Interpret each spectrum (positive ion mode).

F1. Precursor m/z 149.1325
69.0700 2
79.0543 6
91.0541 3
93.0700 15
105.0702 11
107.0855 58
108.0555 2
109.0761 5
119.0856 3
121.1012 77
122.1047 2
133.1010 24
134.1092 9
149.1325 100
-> Composition C11H17+; not identified further. (p = 1.00). Observed at 391 s.
Peak formulas, by exact mass: m/z 149.1325 precursor | m/z 134.1092 C10H14+• | m/z 133.1010 C10H13+ loss of CH4 | m/z 121.1012 C9H13+ loss of C2H4 | m/z 107.0855 C8H11+ loss of C3H6 | m/z 105.0702 C8H9+ loss of C3H8 | m/z 93.0700 C7H9+ loss of C4H8 | m/z 79.0543 C6H7+ loss of C5H10

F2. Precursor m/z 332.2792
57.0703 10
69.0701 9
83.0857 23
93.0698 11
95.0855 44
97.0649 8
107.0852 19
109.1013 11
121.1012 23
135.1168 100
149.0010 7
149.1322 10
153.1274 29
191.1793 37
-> Composition C18H38NO4+; not identified further. (p = 0.98). Observed at 392 s.
Peak formulas, by exact mass: m/z 153.1274 C10H17O+ loss of C8H21NO3 | m/z 149.1322 C11H17+ loss of C7H21NO4 | m/z 135.1168 C10H15+ loss of C8H23NO4 | m/z 121.1012 C9H13+ | m/z 109.1013 C8H13+ | m/z 107.0852 C8H11+ | m/z 97.0649 C6H9O+ | m/z 95.0855 C7H11+ | m/z 93.0698 C7H9+ | m/z 83.0857 C6H11+ | m/z 69.0701 C5H9+ | m/z 57.0703 C4H9+

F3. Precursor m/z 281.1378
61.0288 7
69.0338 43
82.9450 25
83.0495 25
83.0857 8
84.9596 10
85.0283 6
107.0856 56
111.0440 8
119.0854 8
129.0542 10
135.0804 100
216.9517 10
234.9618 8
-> Composition C15H21O5+; not identified further. (p = 1.00). Observed at 393 s.
Peak formulas, by exact mass: m/z 135.0804 C9H11O+ loss of C6H10O4 | m/z 129.0542 C6H9O3+ loss of C9H12O2 | m/z 119.0854 C9H11+ loss of C6H10O5 | m/z 111.0440 C6H7O2+ loss of C9H14O3 | m/z 107.0856 C8H11+ loss of C7H10O5 | m/z 85.0283 C4H5O2+ loss of C11H16O3 | m/z 83.0857 C6H11+ loss of C9H10O5 | m/z 83.0495 C5H7O+ loss of C10H14O4 | m/z 69.0338 C4H5O+ | m/z 61.0288 C2H5O2+
Structure candidates for C15H22O6 [M+H-H2O]+, most likely first: Cc1ccc(C2OC(CO)C(O)C(C(O)CO)O2)cc1C: 27% | Cc1ccc(C2OCC(O)C(C(O)C(O)CO)O2)cc1C: 9% | Cc1ccc(C2OCC(O)C(C(O)C(O)CO)O2)c(C)c1: 7% | not listed: 57%

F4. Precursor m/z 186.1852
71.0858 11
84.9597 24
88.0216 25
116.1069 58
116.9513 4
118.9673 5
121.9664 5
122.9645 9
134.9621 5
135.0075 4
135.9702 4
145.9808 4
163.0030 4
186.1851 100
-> Ion C11H24NO+, likely [M+H]+ of C11H23NO; structure open. (p = 0.99). Observed at 398 s.
Peak formulas, by exact mass: m/z 186.1851 precursor | m/z 116.1069 C6H14NO+ loss of C5H10 | m/z 71.0858 C5H11+ loss of C6H13NO
Structure candidates for C11H23NO [M+H]+, most likely first: CCC(C)CNC(=O)C(C)C(C)C (in silico): 10% | 3-methyl-N-(2-methylbutyl)pentanamide, CCC(C)CNC(=O)CC(C)CC: 8% | N-pentylhexanamide, CCCCCNC(=O)CCCCC: 7% | N-[(2S)-2-methylbutyl]hexanamide, CCCCCC(=O)NCC(C)CC: 6% | not listed: 69%

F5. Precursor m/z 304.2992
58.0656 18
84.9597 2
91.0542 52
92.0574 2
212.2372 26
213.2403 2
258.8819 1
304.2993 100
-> [M]+ of C21H38N: Benzododecinium, CCCCCCCCCCCC[N+](C)(C)Cc1ccccc1, or an isomer much like it. (p = 0.97). Observed at 403 s.
Peak formulas, by exact mass: m/z 304.2993 precursor | m/z 212.2372 C14H30N+ loss of C7H8 | m/z 91.0542 C7H7+ | m/z 58.0656 C3H8N+
Structure candidates for C21H38N [M]+, most likely first: Benzododecinium, CCCCCCCCCCCC[N+](C)(C)Cc1ccccc1: 97% | not listed: 3%

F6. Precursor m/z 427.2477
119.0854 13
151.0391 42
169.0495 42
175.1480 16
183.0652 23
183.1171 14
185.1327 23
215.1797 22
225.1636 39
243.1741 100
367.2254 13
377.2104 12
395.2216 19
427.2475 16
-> Composition C26H35O5+; not identified further. (p = 0.99). Observed at 405 s.
Peak formulas, by exact mass: m/z 427.2475 precursor | m/z 395.2216 C25H31O4+ loss of CH4O | m/z 377.2104 C25H29O3+ loss of CH6O2 | m/z 367.2254 C24H31O3+ loss of C2H4O2 | m/z 243.1741 C17H23O+ loss of C9H12O4 | m/z 225.1636 C17H21+ | m/z 215.1797 C16H23+ | m/z 185.1327 C14H17+ | m/z 183.1171 C14H15+ | m/z 183.0652 C9H11O4+ | m/z 175.1480 C13H19+ | m/z 169.0495 C8H9O4+ | m/z 151.0391 C8H7O3+ | m/z 119.0854 C9H11+

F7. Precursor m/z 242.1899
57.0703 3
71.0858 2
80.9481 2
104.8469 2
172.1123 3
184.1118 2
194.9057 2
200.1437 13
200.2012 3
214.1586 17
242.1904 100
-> Composition C17H24N+; not identified further. (p = 0.99). Observed at 409 s.
Peak formulas, by exact mass: m/z 242.1904 precursor | m/z 214.1586 C15H20N+ loss of C2H4 | m/z 200.1437 C14H18N+ loss of C3H6 | m/z 184.1118 C13H14N+ loss of C4H10 | m/z 172.1123 C12H14N+ loss of C5H10 | m/z 71.0858 C5H11+ loss of C12H13N | m/z 57.0703 C4H9+ loss of C13H15N

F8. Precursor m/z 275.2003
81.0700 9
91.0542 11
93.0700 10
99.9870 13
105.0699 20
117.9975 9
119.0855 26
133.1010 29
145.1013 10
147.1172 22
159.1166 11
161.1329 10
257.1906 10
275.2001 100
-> Formula only (level 4): ion C18H27O2+; adduct uncertain. Observed at 416 s.
Peak formulas, by exact mass: m/z 275.2001 precursor | m/z 257.1906 C18H25O+ loss of H2O | m/z 161.1329 C12H17+ loss of C6H10O2 | m/z 159.1166 C12H15+ loss of C6H12O2 | m/z 147.1172 C11H15+ loss of C7H12O2 | m/z 145.1013 C11H13+ loss of C7H14O2 | m/z 133.1010 C10H13+ loss of C8H14O2 | m/z 119.0855 C9H11+ loss of C9H16O2 | m/z 105.0699 C8H9+ loss of C10H18O2 | m/z 93.0700 C7H9+ loss of C11H18O2 | m/z 91.0542 C7H7+ loss of C11H20O2 | m/z 81.0700 C6H9+ loss of C12H18O2

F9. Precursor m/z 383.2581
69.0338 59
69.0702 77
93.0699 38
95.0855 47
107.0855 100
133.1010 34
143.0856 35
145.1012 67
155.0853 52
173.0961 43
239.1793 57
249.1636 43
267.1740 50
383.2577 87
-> Composition C25H35O3+; not identified further. (p = 1.00). Observed at 416 s.
Peak formulas, by exact mass: m/z 383.2577 precursor | m/z 267.1740 C19H23O+ loss of C6H12O2 | m/z 249.1636 C19H21+ loss of C6H14O3 | m/z 239.1793 C18H23+ loss of C7H12O3 | m/z 173.0961 C12H13O+ | m/z 155.0853 C12H11+ | m/z 145.1012 C11H13+ | m/z 143.0856 C11H11+ | m/z 133.1010 C10H13+ | m/z 107.0855 C8H11+ | m/z 95.0855 C7H11+ | m/z 93.0699 C7H9+ | m/z 69.0702 C5H9+ | m/z 69.0338 C4H5O+

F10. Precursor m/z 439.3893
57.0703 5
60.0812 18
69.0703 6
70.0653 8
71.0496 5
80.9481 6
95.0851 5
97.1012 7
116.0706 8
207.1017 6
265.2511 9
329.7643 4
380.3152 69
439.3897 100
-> Ion formula probably C26H51N2O3+. Another ion of the same compound would help confirm this. (p = 0.54). Observed at 422 s.
Peak formulas, by exact mass: m/z 439.3897 precursor | m/z 380.3152 C23H42NO3+ loss of C3H9N | m/z 207.1017 C12H15O3+ | m/z 116.0706 C5H10NO2+ | m/z 97.1012 C7H13+ | m/z 95.0851 C7H11+ | m/z 71.0496 C4H7O+ | m/z 70.0653 C4H8N+ | m/z 69.0703 C5H9+ | m/z 60.0812 C3H10N+ | m/z 57.0703 C4H9+

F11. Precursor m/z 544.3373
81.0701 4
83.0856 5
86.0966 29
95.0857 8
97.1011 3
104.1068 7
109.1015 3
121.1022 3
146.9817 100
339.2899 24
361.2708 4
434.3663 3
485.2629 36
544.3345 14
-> Ion C26H52NNaO7P+, likely [M+Na]+ of C26H52NO7P; structure open. (p = 0.96). Observed at 425 s.
Peak formulas, by exact mass: m/z 544.3345 precursor | m/z 485.2629 C23H43NaO7P+ loss of C3H9N | m/z 361.2708 C21H38NaO3+ loss of C5H14NO4P | m/z 339.2899 C21H39O3+ | m/z 146.9817 C2H5NaO4P+ | m/z 104.1068 C5H14NO+ | m/z 95.0857 C7H11+ | m/z 86.0966 C5H12N+ | m/z 83.0856 C6H11+ | m/z 81.0701 C6H9+

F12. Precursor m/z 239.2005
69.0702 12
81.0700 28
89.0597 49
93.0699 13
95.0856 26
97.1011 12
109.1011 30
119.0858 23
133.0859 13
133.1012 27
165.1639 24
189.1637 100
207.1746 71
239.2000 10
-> Composition C15H27O2+; not identified further. (p = 1.00). Observed at 428 s.
Peak formulas, by exact mass: m/z 239.2000 precursor | m/z 207.1746 C14H23O+ loss of CH4O | m/z 189.1637 C14H21+ loss of CH6O2 | m/z 165.1639 C12H21+ loss of C3H6O2 | m/z 119.0858 C9H11+ loss of C6H16O2 | m/z 109.1011 C8H13+ loss of C7H14O2 | m/z 97.1011 C7H13+ loss of C8H14O2 | m/z 95.0856 C7H11+ loss of C8H16O2 | m/z 93.0699 C7H9+ loss of C8H18O2 | m/z 81.0700 C6H9+ loss of C9H18O2 | m/z 69.0702 C5H9+ loss of C10H18O2

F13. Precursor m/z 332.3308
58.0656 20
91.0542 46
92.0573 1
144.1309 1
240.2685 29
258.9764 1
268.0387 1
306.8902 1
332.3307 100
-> Composition C23H42N+; not identified further. (p = 1.00). Observed at 432 s.
Peak formulas, by exact mass: m/z 332.3307 precursor | m/z 240.2685 C16H34N+ loss of C7H8 | m/z 91.0542 C7H7+ | m/z 58.0656 C3H8N+

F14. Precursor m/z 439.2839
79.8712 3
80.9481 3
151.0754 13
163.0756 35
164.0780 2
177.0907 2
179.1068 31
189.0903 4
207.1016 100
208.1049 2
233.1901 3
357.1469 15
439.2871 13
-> Level 4: C28H38O4 | [M+H]+. Observed at 436 s.
Peak formulas, by exact mass: m/z 439.2871 precursor | m/z 207.1016 C12H15O3+ | m/z 189.0903 C12H13O2+ | m/z 179.1068 C11H15O2+ | m/z 163.0756 C10H11O2+ | m/z 151.0754 C9H11O2+

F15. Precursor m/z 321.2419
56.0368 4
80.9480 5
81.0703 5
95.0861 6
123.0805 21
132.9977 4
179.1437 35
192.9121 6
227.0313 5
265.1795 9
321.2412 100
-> Composition C20H33O3+; not identified further. (p = 1.00). Observed at 436 s.
Peak formulas, by exact mass: m/z 321.2412 precursor | m/z 265.1795 C16H25O3+ loss of C4H8 | m/z 179.1437 C12H19O+ loss of C8H14O2 | m/z 123.0805 C8H11O+ loss of C12H22O2 | m/z 95.0861 C7H11+ | m/z 81.0703 C6H9+

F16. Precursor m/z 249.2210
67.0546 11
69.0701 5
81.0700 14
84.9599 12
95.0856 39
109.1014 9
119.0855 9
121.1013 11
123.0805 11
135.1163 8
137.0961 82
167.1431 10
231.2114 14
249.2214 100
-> Composition C17H29O+; not identified further. (p = 0.99). Observed at 441 s.
Peak formulas, by exact mass: m/z 249.2214 precursor | m/z 231.2114 C17H27+ loss of H2O | m/z 167.1431 C11H19O+ loss of C6H10 | m/z 137.0961 C9H13O+ loss of C8H16 | m/z 135.1163 C10H15+ loss of C7H14O | m/z 123.0805 C8H11O+ loss of C9H18 | m/z 121.1013 C9H13+ loss of C8H16O | m/z 119.0855 C9H11+ loss of C8H18O | m/z 109.1014 C8H13+ loss of C9H16O | m/z 95.0856 C7H11+ loss of C10H18O | m/z 81.0700 C6H9+ loss of C11H20O | m/z 69.0701 C5H9+ loss of C12H20O | m/z 67.0546 C5H7+ loss of C12H22O

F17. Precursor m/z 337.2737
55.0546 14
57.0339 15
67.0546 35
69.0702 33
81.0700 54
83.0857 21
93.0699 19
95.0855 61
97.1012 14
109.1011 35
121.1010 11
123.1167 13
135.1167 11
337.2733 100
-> Composition C21H37O3+; not identified further. (p = 1.00). Observed at 445 s.
Peak formulas, by exact mass: m/z 337.2733 precursor | m/z 135.1167 C10H15+ | m/z 123.1167 C9H15+ | m/z 121.1010 C9H13+ | m/z 109.1011 C8H13+ | m/z 97.1012 C7H13+ | m/z 95.0855 C7H11+ | m/z 93.0699 C7H9+ | m/z 83.0857 C6H11+ | m/z 81.0700 C6H9+ | m/z 69.0702 C5H9+ | m/z 67.0546 C5H7+ | m/z 57.0339 C3H5O+ | m/z 55.0546 C4H7+

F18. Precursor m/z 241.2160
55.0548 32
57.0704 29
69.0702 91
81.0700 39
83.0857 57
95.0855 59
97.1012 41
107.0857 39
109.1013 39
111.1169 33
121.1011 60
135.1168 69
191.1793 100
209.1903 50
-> Ion C15H29O2+, likely [M+H]+ of C15H28O2; structure open. Likely class: Fatty Acyls. (p = 0.77). Observed at 452 s.
Peak formulas, by exact mass: m/z 209.1903 C14H25O+ loss of CH4O | m/z 191.1793 C14H23+ loss of CH6O2 | m/z 121.1011 C9H13+ loss of C6H16O2 | m/z 111.1169 C8H15+ loss of C7H14O2 | m/z 109.1013 C8H13+ loss of C7H16O2 | m/z 107.0857 C8H11+ loss of C7H18O2 | m/z 97.1012 C7H13+ loss of C8H16O2 | m/z 95.0855 C7H11+ loss of C8H18O2 | m/z 83.0857 C6H11+ loss of C9H18O2 | m/z 81.0700 C6H9+ loss of C9H20O2 | m/z 69.0702 C5H9+ loss of C10H20O2 | m/z 57.0704 C4H9+ loss of C11H20O2 | m/z 55.0548 C4H7+ loss of C11H22O2

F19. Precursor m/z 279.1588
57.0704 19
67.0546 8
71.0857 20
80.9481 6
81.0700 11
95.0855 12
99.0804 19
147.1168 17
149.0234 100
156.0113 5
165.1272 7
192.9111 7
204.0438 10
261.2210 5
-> Composition C16H23O4+; not identified further. (p = 1.00). Observed at 454 s.
Peak formulas, by exact mass: m/z 165.1272 C11H17O+ loss of C5H6O3 | m/z 149.0234 C8H5O3+ loss of C8H18O | m/z 147.1168 C11H15+ loss of C5H8O4 | m/z 99.0804 C6H11O+ loss of C10H12O3 | m/z 95.0855 C7H11+ loss of C9H12O4 | m/z 81.0700 C6H9+ loss of C10H14O4 | m/z 71.0857 C5H11+ | m/z 67.0546 C5H7+ | m/z 57.0704 C4H9+
Structure candidates for C16H22O4 [M+H]+, most likely first: Octyl hydrogen phthalate, CCCCCCCCOC(=O)c1ccccc1C(=O)O: 7% | MEHP, CCCCC(CC)COC(=O)c1ccccc1C(=O)O: 6% | Diisobutyl phthalate, CC(C)COC(=O)c1ccccc1C(=O)OCC(C)C: 5% | not listed: 82%

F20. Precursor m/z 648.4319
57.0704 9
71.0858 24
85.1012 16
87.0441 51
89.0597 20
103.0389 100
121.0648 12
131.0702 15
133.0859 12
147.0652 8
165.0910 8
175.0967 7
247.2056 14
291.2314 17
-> Level 3: related to the [M+NH4]+ ion of Nonoxynol-9, CCCCCCCCCc1ccc(OCCOCCOCCOCCOCCOCCOCCOCCOCCO)cc1, with +O -H2 (+13.9793 Da). So [M+NH4]+ of C33H58O11. Suggests CH2 oxidized to a carbonyl. The formula is firmer than the structure. Observed at 459 s.
Peak formulas, by exact mass: m/z 291.2314 C19H31O2+ | m/z 247.2056 C17H27O+ | m/z 175.0967 C8H15O4+ | m/z 165.0910 C10H13O2+ | m/z 147.0652 C6H11O4+ | m/z 133.0859 C6H13O3+ | m/z 131.0702 C6H11O3+ | m/z 121.0648 C8H9O+ | m/z 103.0389 C4H7O3+ | m/z 89.0597 C4H9O2+ | m/z 87.0441 C4H7O2+ | m/z 85.1012 C6H13+ | m/z 71.0858 C5H11+ | m/z 57.0704 C4H9+

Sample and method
Source given for the study: food fermentation metagenome
Instrument: Q Exactive
Preparation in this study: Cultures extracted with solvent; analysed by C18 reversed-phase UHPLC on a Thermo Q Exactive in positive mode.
Method: C18 RP-UHPLC positive, Q Exactive
Title: cheese cultures - Jan 2018
MassIVE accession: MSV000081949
